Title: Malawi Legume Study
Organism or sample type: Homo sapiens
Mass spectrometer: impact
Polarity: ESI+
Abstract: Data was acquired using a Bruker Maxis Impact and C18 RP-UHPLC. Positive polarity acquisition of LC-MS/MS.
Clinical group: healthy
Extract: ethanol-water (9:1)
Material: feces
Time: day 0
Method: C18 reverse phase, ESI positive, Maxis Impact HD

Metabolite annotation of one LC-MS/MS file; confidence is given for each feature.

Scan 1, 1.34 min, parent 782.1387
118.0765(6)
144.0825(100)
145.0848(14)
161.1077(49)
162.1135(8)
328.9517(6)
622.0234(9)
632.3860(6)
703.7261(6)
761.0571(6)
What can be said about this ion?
Unassigned.

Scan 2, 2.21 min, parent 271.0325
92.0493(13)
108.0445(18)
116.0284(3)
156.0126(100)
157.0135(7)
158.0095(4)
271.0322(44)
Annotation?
[M+H]+ of sulfamethizole (C9H10N4O2S2); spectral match. Cc1nnc(NS(=O)(=O)c2ccc(N)cc2)s1. Class: Benzenoids > Benzene and substituted derivatives.
Peak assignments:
92.0493 C6H6N+ (piece *c1ccc(N)cc1)
108.0445 C6H6NO+ loss of C3H5N3OS2
116.0284 C3H6N3S+ loss of C6H5NO2S
156.0126 C6H6NO2S+ (piece *S(=O)(=O)c1ccc(N)cc1)
158.0095 C6H8NS2+ loss of C3H3N3O2
271.0322 C9H11N4O2S2+ precursor

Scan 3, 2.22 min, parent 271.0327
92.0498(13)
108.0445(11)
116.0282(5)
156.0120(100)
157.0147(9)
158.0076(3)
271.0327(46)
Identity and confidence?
Neutral formula C9H10N4O2S2 ([M+H]+); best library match sulfamethizole, SMILES Cc1nnc(NS(=O)(=O)c2ccc(N)cc2)s1.
Peak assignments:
92.0498 C6H6N+ (piece *c1ccc(N)cc1)
108.0445 C6H6NO+ loss of C3H5N3OS2
116.0282 C3H6N3S+ loss of C6H5NO2S
156.0120 C6H6NO2S+ (piece *S(=O)(=O)c1ccc(N)cc1)
271.0327 C9H11N4O2S2+ precursor

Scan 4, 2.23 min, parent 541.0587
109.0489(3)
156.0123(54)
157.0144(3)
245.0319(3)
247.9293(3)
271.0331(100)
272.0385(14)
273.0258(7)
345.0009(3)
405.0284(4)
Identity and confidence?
No annotation.

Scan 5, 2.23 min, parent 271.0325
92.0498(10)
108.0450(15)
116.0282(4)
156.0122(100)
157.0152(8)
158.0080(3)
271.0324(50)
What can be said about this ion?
Level 2: sulfamethizole | C9H10N4O2S2 | [M+H]+ | Cc1nnc(NS(=O)(=O)c2ccc(N)cc2)s1.
Peak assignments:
92.0498 C6H6N+ (piece *c1ccc(N)cc1)
108.0450 C6H6NO+ loss of C3H5N3OS2
116.0282 C3H6N3S+ loss of C6H5NO2S
156.0122 C6H6NO2S+ (piece *S(=O)(=O)c1ccc(N)cc1)
271.0324 C9H11N4O2S2+ precursor

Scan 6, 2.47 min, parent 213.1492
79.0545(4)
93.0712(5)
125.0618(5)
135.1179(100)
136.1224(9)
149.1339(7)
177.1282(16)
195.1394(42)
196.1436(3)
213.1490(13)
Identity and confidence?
C12H21O3+; most likely C12H20O3 as [M+H]+. No structure assigned.
Chance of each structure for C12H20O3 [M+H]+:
cucurbic acid, CCC=CCC1C(O)CCC1CC(=O)O (49%)
CCC=CCC1CCC(O)C1CC(=O)O (4%)
CCCCCC12OC(=O)CC1CCC2O (3%)
not listed (44%)
Peak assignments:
93.0712 C7H9+ loss of C5H12O3
135.1179 C10H15+ loss of C2H6O3
177.1282 C12H17O+ loss of 2 H2O
195.1394 C12H19O2+ loss of H2O
213.1490 C12H21O3+ precursor

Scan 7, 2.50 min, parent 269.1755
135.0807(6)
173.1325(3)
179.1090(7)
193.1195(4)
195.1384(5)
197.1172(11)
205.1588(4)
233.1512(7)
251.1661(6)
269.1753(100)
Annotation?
The ion is C15H25O4+.
Chance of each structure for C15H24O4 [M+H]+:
CC1CCC2C(C)COC3OC4(C)CCC1C32OO4 (5%)
CC1CCC2C(C)(C)OC3OC4(C)CCC1C32OO4 (4%)
Deoxydihydro-artemisinin, CC1CCC2C(C)C(O)OC3OC4(C)CCC1C32O4 (3%)
not listed (88%)
Peak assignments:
135.0807 C9H11O+ loss of C6H14O3
173.1325 C13H17+ loss of C2H8O4
195.1384 C12H19O2+ loss of C3H6O2
197.1172 C11H17O3+ loss of C4H8O
205.1588 C14H21O+ loss of CH2O2 + H2O
251.1661 C15H23O3+ loss of H2O
269.1753 C15H25O4+ precursor

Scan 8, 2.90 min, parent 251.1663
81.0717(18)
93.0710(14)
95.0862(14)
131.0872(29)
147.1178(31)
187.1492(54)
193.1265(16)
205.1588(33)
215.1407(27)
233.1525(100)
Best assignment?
The ion is C15H23O3+.
Chance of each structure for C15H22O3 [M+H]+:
Hydroxyvalerenic Acid, CC(=CC1CCC(C)C2C1=C(C)CC2O)C(=O)O (10%)
not listed (90%)
Peak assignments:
93.0710 C7H9+ loss of C8H14O3
95.0862 C7H11+ loss of C8H12O3
147.1178 C11H15+ loss of C4H8O3
187.1492 C14H19+ loss of CH2O2 + H2O
205.1588 C14H21O+ loss of CH2O2
233.1525 C15H21O2+ loss of H2O

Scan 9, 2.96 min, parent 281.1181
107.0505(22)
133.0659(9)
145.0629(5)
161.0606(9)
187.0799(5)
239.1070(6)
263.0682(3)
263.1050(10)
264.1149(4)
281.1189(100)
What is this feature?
The ion is C18H17O3+.
Peak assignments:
107.0505 C7H7O+ loss of C11H10O2
133.0659 C9H9O+ loss of C9H8O2
161.0606 C10H9O2+ loss of C8H8O
239.1070 C16H15O2+ loss of C2H2O
263.1050 C18H15O2+ loss of H2O
281.1189 C18H17O3+ precursor

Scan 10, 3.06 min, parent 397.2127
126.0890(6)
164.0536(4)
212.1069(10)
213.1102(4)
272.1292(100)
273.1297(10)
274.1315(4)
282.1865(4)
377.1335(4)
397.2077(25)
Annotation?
The ion is C23H29N2O4+.
Peak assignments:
212.1069 C14H14NO+ loss of C9H15NO3
272.1292 C16H18NO3+ loss of C7H11NO
397.2077 C23H29N2O4+ precursor

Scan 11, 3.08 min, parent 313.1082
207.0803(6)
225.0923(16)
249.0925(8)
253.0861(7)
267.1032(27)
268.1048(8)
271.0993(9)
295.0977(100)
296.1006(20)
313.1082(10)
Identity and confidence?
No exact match. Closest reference: Hydrangenol, O=C1OC(c2ccc(O)cc2)Cc2cccc(O)c21 ([M+H]+ 257.0808), shifted by +56.0262 (+C3H4O). Ion C18H17O5+, neutral C18H16O5. Treat the relationship as a lead only.
Peak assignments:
225.0923 C15H13O2+ loss of C3H4O3
249.0925 C17H13O2+ loss of CH2O2 + H2O
253.0861 C16H13O3+ loss of C2H4O2
267.1032 C17H15O3+ loss of CH2O2
295.0977 C18H15O4+ loss of H2O
313.1082 C18H17O5+ precursor

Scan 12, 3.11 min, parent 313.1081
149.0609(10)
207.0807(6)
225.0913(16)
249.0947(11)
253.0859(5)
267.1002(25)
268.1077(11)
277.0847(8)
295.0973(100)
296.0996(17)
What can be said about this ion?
The ion is C18H17O5+.
Peak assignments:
149.0609 C9H9O2+ loss of C9H8O3
207.0807 C15H11O+ loss of C3H6O4
225.0913 C15H13O2+ loss of C3H4O3
253.0859 C16H13O3+ loss of C2H4O2
267.1002 C17H15O3+ loss of CH2O2
277.0847 C18H13O3+ loss of 2 H2O
295.0973 C18H15O4+ loss of H2O

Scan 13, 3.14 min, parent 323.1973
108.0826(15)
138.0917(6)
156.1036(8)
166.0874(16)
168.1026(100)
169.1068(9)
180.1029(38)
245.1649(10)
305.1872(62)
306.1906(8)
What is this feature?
Best ion formula, uncertain: C17H27N2O4+.
Peak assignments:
138.0917 C8H12NO+ loss of C9H15NO3
166.0874 C9H12NO2+ loss of C8H15NO2
168.1026 C9H14NO2+ loss of C8H13NO2
180.1029 C10H14NO2+ loss of C7H13NO2
245.1649 C15H21N2O+ loss of C2H6O3
305.1872 C17H25N2O3+ loss of H2O

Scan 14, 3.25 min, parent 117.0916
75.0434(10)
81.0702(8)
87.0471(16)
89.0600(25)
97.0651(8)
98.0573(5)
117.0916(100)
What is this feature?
C6H13O2+; most likely C6H12O2 as [M+H]+. No structure assigned. Class: Fatty Acyls.
Chance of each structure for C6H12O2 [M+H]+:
hexanoate, CCCCCC(=O)O (37%)
4-Methylvaleric acid, CC(C)CCC(=O)O (7%)
2-Methylvaleric Acid, CCCC(C)C(=O)O (4%)
2,2-dimethylbutyric acid, CCC(C)(C)C(=O)O (3%)
2-ethylbutyric acid, CCC(CC)C(=O)O (3%)
not listed (46%)
Peak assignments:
75.0434 C3H7O2+ loss of C3H6
81.0702 C6H9+ loss of 2 H2O
89.0600 C4H9O2+ loss of C2H4
117.0916 C6H13O2+ precursor

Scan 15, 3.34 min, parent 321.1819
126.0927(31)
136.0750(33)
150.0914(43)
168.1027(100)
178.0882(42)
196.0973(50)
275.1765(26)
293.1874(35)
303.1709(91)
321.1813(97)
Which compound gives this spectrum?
The ion is C17H25N2O4+.
Peak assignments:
136.0750 C8H10NO+ loss of C9H15NO3
150.0914 C9H12NO+ loss of C8H13NO3
168.1027 C9H14NO2+ loss of C8H11NO2
196.0973 C10H14NO3+ loss of C7H11NO
275.1765 C16H23N2O2+ loss of CH2O2
293.1874 C16H25N2O3+ loss of CO
303.1709 C17H23N2O3+ loss of H2O
321.1813 C17H25N2O4+ precursor

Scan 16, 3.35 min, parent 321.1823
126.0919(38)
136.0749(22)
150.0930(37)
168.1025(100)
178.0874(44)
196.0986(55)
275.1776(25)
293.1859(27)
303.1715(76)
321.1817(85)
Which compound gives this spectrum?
C17H25N2O4+; most likely C17H24N2O4 as [M+H]+. No structure assigned.
Peak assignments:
126.0919 C7H12NO+ loss of C10H13NO3
136.0749 C8H10NO+ loss of C9H15NO3
168.1025 C9H14NO2+ loss of C8H11NO2
178.0874 C10H12NO2+ loss of C7H13NO2
275.1776 C16H23N2O2+ loss of CH2O2
293.1859 C16H25N2O3+ loss of CO
303.1715 C17H23N2O3+ loss of H2O
321.1817 C17H25N2O4+ precursor

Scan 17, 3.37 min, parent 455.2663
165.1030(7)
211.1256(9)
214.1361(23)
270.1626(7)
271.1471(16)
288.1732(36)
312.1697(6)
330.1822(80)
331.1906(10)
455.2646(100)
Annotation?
The ion is C25H35N4O4+.
Peak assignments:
165.1030 C9H13N2O+
288.1732 C21H22N+ loss of C4H13N3O4
312.1697 C18H22N3O2+ loss of C7H13NO2
330.1822 C18H24N3O3+ loss of C7H11NO
331.1906 C20H27O4+ loss of C5H8N4
455.2646 C25H35N4O4+ precursor

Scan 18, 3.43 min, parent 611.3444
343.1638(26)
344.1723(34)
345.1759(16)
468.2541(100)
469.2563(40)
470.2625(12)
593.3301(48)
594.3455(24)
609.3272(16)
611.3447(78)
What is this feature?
C33H47N4O7+; most likely C33H46N4O7 as [M+H]+. No structure assigned.
Chance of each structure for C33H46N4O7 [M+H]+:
CCC1C(C=C2NC(Cc3[nH]c(CC4NC(=O)C(C(C)O)=C4C)c(C)c3CCC(=O)O)=C(CCC(=O)O)C2C)NC(=O)C1C (6%)
CC=C1C(O)NC(Cc2[nH]c(C=c3[nH]c(=C(O)C4NC(=O)C(C)C4CC)c(C)c3CCC(=O)O)c(CCC(=O)O)c2C)C1C (6%)
not listed (88%)
Peak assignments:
344.1723 C16H26NO7+
468.2541 C31H34NO3+ loss of C2H13N3O4
593.3301 C33H45N4O6+ loss of H2O
611.3447 C33H47N4O7+ precursor

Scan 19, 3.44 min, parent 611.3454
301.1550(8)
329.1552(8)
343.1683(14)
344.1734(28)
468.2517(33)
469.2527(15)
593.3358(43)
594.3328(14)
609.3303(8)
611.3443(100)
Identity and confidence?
C33H47N4O7+; most likely C33H46N4O7 as [M+H]+. No structure assigned.
Chance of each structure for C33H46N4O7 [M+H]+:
CCC1C(C=C2NC(Cc3[nH]c(CC4NC(=O)C(C(C)O)=C4C)c(C)c3CCC(=O)O)=C(CCC(=O)O)C2C)NC(=O)C1C (6%)
CC=C1C(O)NC(Cc2[nH]c(C=c3[nH]c(=C(O)C4NC(=O)C(C)C4CC)c(C)c3CCC(=O)O)c(CCC(=O)O)c2C)C1C (6%)
not listed (88%)
Peak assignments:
301.1550 C17H21N2O3+
329.1552 C23H21O2+
343.1683 C24H23O2+
593.3358 C33H45N4O6+ loss of H2O
611.3443 C33H47N4O7+ precursor

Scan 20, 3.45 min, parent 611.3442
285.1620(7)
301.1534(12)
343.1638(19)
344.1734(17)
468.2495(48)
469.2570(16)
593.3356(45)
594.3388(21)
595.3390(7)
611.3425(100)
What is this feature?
C33H47N4O7+; most likely C33H46N4O7 as [M+H]+. No structure assigned. Class: Tetrapyrroles and derivatives.
Chance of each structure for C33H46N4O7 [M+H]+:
CCC1C(C=C2NC(Cc3[nH]c(CC4NC(=O)C(C(C)O)=C4C)c(C)c3CCC(=O)O)=C(CCC(=O)O)C2C)NC(=O)C1C (6%)
CC=C1C(O)NC(Cc2[nH]c(C=c3[nH]c(=C(O)C4NC(=O)C(C)C4CC)c(C)c3CCC(=O)O)c(CCC(=O)O)c2C)C1C (6%)
not listed (88%)
Peak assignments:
301.1534 C17H21N2O3+
468.2495 C26H34N3O5+ loss of C7H13NO2
469.2570 C28H37O6+ loss of C5H10N4O
593.3356 C33H45N4O6+ loss of H2O
611.3425 C33H47N4O7+ precursor

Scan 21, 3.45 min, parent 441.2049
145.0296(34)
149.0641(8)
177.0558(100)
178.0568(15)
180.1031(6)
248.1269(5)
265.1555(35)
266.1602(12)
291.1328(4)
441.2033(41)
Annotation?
[M+H]+ of C24H28N2O6. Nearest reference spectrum Diferuloyl putrescine, COc1cc(C=CC(=O)NCCCCNC(=O)C=Cc2ccc(O)c(OC)c2)ccc1O; the fit is partial, so an isomer is as likely.
Peak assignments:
145.0296 C9H5O2+
177.0558 C10H9O3+
248.1269 C14H18NO3+ loss of C10H11NO3
265.1555 C14H21N2O3+ loss of C10H8O3

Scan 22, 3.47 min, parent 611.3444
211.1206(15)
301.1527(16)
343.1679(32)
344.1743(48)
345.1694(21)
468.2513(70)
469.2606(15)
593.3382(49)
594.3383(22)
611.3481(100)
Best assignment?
C33H47N4O7+; most likely C33H46N4O7 as [M+H]+. No structure assigned. Class: Tetrapyrroles and derivatives.
Peak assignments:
344.1743 C22H22N3O+
469.2606 C28H37O6+ loss of C5H10N4O
593.3382 C33H45N4O6+ loss of H2O
611.3481 C33H47N4O7+ precursor

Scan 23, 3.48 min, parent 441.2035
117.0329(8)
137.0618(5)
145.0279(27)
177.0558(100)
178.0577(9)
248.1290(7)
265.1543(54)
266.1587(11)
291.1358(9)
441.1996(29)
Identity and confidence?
Formula C24H28N2O6, ion [M+H]+. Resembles Diferuloyl putrescine (COc1cc(C=CC(=O)NCCCCNC(=O)C=Cc2ccc(O)c(OC)c2)ccc1O) but not peak for peak; possibly an isomer. Class: Benzenoids / Phenols.
Peak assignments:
117.0329 C8H5O+
145.0279 C9H5O2+
177.0558 C10H9O3+
248.1290 C14H18NO3+ loss of C10H11NO3
265.1543 C14H21N2O3+ loss of C10H8O3
441.1996 C24H29N2O6+ precursor

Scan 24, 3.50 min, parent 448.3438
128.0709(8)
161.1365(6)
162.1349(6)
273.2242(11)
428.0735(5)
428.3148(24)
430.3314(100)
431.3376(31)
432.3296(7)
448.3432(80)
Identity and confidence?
The ion is C27H46NO4+.
Peak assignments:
128.0709 C6H10NO2+
430.3314 C27H44NO3+ loss of H2O
448.3432 C27H46NO4+ precursor

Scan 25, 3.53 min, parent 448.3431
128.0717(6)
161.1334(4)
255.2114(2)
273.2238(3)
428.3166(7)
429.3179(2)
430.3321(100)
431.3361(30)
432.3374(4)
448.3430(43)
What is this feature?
The ion is C27H46NO4+. Class: Steroids and steroid derivatives.
Peak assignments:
128.0717 C6H10NO2+
161.1334 C12H17+
430.3321 C27H44NO3+ loss of H2O
448.3430 C27H46NO4+ precursor

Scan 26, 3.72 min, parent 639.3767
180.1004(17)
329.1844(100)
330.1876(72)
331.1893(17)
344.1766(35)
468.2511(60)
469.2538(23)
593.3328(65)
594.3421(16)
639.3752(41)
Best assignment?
C35H51N4O7+; most likely C35H50N4O7 as [M+H]+. No structure assigned. Class: Tetrapyrroles and derivatives.
Peak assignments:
330.1876 C23H24NO+
344.1766 C22H22N3O+
468.2511 C26H34N3O5+ loss of C9H17NO2
593.3328 C33H45N4O6+ loss of C2H6O
639.3752 C35H51N4O7+ precursor

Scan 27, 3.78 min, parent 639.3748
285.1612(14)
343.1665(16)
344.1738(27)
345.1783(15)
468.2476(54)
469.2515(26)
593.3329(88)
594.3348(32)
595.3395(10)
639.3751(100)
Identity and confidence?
C35H51N4O7+; most likely C35H50N4O7 as [M+H]+. No structure assigned. Class: Tetrapyrroles and derivatives.
Peak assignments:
285.1612 C17H21N2O2+
343.1665 C19H23N2O4+
468.2476 C26H34N3O5+ loss of C9H17NO2
593.3329 C33H45N4O6+ loss of C2H6O
639.3751 C35H51N4O7+ precursor

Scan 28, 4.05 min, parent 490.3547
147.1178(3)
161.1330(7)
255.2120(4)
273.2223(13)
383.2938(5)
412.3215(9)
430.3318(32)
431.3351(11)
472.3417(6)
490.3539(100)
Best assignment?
C29H48NO5+; most likely C29H47NO5 as [M+H]+. No structure assigned. Class: Steroids and steroid derivatives.
Chance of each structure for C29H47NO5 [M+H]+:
CC(=O)OC1CC(CO)CNC12OC1CC3C4CCC5CC(O)CCC5(C)C4CCC3(C)C1C2C (in silico) (15%)
CC(=O)OC1CCC2(C)C(CCC3C2CCC2(C)C3CC3OC4(NCC(CO)CC4O)C(C)C32)C1 (in silico) (3%)
not listed (82%)
Peak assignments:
147.1178 C11H15+
161.1330 C12H17+
255.2120 C19H27+
273.2223 C19H29O+
383.2938 C26H39O2+ loss of C3H9NO3
412.3215 C27H42NO2+ loss of C2H6O3
430.3318 C27H44NO3+ loss of C2H4O2
472.3417 C29H46NO4+ loss of H2O
490.3539 C29H48NO5+ precursor

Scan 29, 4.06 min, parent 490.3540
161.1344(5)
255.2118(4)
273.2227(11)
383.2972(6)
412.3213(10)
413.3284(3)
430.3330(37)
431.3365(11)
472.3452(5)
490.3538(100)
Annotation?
C29H48NO5+; most likely C29H47NO5 as [M+H]+. No structure assigned. Class: Steroids and steroid derivatives.
Chance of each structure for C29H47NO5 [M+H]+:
CC(=O)OC1CC(CO)CNC12OC1CC3C4CCC5CC(O)CCC5(C)C4CCC3(C)C1C2C (in silico) (15%)
CC(=O)OC1CCC2(C)C(CCC3C2CCC2(C)C3CC3OC4(NCC(CO)CC4O)C(C)C32)C1 (in silico) (3%)
not listed (82%)
Peak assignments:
255.2118 C19H27+
273.2227 C19H29O+
383.2972 C26H39O2+ loss of C3H9NO3
412.3213 C27H42NO2+ loss of C2H6O3
413.3284 C24H45O5+ loss of C5H3N
430.3330 C27H44NO3+ loss of C2H4O2
472.3452 C29H46NO4+ loss of H2O
490.3538 C29H48NO5+ precursor

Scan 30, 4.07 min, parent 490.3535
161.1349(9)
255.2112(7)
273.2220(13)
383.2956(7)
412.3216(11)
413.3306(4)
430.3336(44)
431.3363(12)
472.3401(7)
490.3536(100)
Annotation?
C29H48NO5+; most likely C29H47NO5 as [M+H]+. No structure assigned. Class: Steroids and steroid derivatives.
Chance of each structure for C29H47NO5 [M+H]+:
CC(=O)OC1CC(CO)CNC12OC1CC3C4CCC5CC(O)CCC5(C)C4CCC3(C)C1C2C (in silico) (15%)
CC(=O)OC1CCC2(C)C(CCC3C2CCC2(C)C3CC3OC4(NCC(CO)CC4O)C(C)C32)C1 (in silico) (3%)
not listed (82%)
Peak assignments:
255.2112 C19H27+
273.2220 C19H29O+
383.2956 C26H39O2+ loss of C3H9NO3
412.3216 C27H42NO2+ loss of C2H6O3
430.3336 C27H44NO3+ loss of C2H4O2
472.3401 C29H46NO4+ loss of H2O
490.3536 C29H48NO5+ precursor

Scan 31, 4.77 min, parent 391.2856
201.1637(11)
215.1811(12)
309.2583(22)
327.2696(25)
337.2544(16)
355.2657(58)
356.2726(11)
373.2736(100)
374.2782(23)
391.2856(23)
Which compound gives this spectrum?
C24H38O4, [M+H]+: 12-Ketolithocholic acid or an isomer (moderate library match). CC(CCC(=O)O)C1CCC2C3CCC4CC(O)CCC4(C)C3CC(=O)C12C The spectrum does not separate it from 3a,7k-chenodeoxy-cholic-acid (CC(CCC(=O)O)C1CCC2C3C(=O)CC4CC(O)CCC4(C)C3CCC12C). (Lipids and lipid-like molecules > Steroids and steroid derivatives).
Peak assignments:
201.1637 C15H21+ loss of C9H18O4
215.1811 C16H23+ loss of C8H16O4
309.2583 C23H33+ loss of CH6O4
327.2696 C23H35O+ loss of CH2O2 + H2O
337.2544 C24H33O+ loss of 3 H2O
355.2657 C24H35O2+ loss of 2 H2O
373.2736 C24H37O3+ loss of H2O
391.2856 C24H39O4+ precursor

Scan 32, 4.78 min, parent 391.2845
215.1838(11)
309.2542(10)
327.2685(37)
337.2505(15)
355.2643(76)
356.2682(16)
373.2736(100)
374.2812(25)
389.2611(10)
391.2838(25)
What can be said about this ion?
The ion is C24H39O4+. Class: Steroids and steroid derivatives.
Peak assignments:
327.2685 C23H35O+ loss of CH2O2 + H2O
337.2505 C24H33O+ loss of 3 H2O
355.2643 C24H35O2+ loss of 2 H2O
373.2736 C24H37O3+ loss of H2O
391.2838 C24H39O4+ precursor

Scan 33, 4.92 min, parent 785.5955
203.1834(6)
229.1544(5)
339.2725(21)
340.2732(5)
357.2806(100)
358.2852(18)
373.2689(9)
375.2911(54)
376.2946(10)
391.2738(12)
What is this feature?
The ion is C48H81O8+.
Peak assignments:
357.2806 C24H37O2+
375.2911 C24H39O3+

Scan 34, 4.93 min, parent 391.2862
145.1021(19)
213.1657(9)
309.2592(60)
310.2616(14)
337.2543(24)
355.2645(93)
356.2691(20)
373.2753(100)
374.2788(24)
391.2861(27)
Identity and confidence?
Neutral formula C24H38O4 ([M+H]+); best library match 12-Ketolithocholic acid, SMILES CC(CCC(=O)O)C1CCC2C3CCC4CC(O)CCC4(C)C3CC(=O)C12C.
Peak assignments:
145.1021 C11H13+
309.2592 C23H33+ loss of CH6O4
337.2543 C24H33O+ loss of 3 H2O
355.2645 C24H35O2+ loss of 2 H2O
373.2753 C24H37O3+ loss of H2O
391.2861 C24H39O4+ precursor

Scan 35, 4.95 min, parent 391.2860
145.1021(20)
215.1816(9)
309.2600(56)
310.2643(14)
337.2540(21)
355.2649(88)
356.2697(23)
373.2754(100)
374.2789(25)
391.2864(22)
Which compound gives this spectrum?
Level 2: 12-Ketolithocholic acid | C24H38O4 | [M+H]+ | CC(CCC(=O)O)C1CCC2C3CCC4CC(O)CCC4(C)C3CC(=O)C12C.
Peak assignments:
145.1021 C11H13+
309.2600 C23H33+ loss of CH6O4
337.2540 C24H33O+ loss of 3 H2O
355.2649 C24H35O2+ loss of 2 H2O
373.2754 C24H37O3+ loss of H2O
391.2864 C24H39O4+ precursor

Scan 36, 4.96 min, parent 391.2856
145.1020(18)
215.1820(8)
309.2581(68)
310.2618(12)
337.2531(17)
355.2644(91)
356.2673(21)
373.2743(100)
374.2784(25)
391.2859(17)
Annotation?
[M+H]+ of 12-Ketolithocholic acid (C24H38O4); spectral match. CC12CCC(O)CC1CCC1C2CC(=O)C2(C)C(C(C)CCC(=O)O)CCC12.
Peak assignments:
145.1020 C11H13+
309.2581 C23H33+ loss of CH6O4
337.2531 C24H33O+ loss of 3 H2O
355.2644 C24H35O2+ loss of 2 H2O
373.2743 C24H37O3+ loss of H2O
391.2859 C24H39O4+ precursor

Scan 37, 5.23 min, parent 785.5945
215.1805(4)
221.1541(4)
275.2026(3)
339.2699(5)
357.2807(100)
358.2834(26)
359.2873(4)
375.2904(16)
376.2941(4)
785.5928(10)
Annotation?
The ion is C48H81O8+. Class: Steroids and steroid derivatives.
Peak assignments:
215.1805 C16H23+
339.2699 C24H35O+
357.2807 C24H37O2+
375.2904 C24H39O3+
785.5928 C48H81O8+ precursor

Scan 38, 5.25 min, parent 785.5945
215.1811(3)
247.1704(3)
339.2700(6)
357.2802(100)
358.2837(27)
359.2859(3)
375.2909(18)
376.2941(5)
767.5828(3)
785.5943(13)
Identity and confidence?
The ion is C48H81O8+. Class: Steroids and steroid derivatives.
Peak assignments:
339.2700 C24H35O+
357.2802 C24H37O2+
375.2909 C24H39O3+
785.5943 C48H81O8+ precursor
